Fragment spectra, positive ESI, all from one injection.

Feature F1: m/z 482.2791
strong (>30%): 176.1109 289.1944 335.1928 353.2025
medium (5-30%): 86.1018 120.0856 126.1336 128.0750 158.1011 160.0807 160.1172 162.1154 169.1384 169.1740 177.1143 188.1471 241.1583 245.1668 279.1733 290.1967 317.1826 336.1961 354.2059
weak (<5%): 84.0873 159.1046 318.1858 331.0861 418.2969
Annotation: Best formula C24H37F2N5OS as [M+H]+; not identified further. tR 5.4 min.
Fragment ions: 418.2969 C23H37FN5O+ loss of CHFS | 279.1733 C13H25F2N2S+ | 245.1668 C15H21N2O+ | 176.1109 C8H18NOS+ | 169.1384 C11H18F+ | 162.1154 C5H13FN5+ | 160.1172 C8H18NS+ | 160.0807 C7H14NOS+ | 158.1011 C8H16NS+ | 120.0856 C5H14NS+

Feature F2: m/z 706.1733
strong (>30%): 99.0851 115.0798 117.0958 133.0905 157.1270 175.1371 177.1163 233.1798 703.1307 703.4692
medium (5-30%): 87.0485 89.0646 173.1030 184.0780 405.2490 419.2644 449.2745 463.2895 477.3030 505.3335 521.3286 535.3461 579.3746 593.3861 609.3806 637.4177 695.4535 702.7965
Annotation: Level 4: C33H38BrFNO10+. tR 9.7 min.

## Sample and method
Species: Mus musculus
Instrument: impact
Preparation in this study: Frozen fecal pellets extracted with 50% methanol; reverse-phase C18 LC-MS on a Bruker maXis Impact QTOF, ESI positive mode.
Sample metadata: latitude and longitude as deposited: 32.84 N, 117.26 W; extract: 50% methanol; treatment: uninfected control; time: day 49 post-infection; health: healthy; material: feces; infection phase: post; method: LC-MS C18 positive ESI, maXis Impact
Keywords: Chagas, fecal, Trypanosoma cruzi
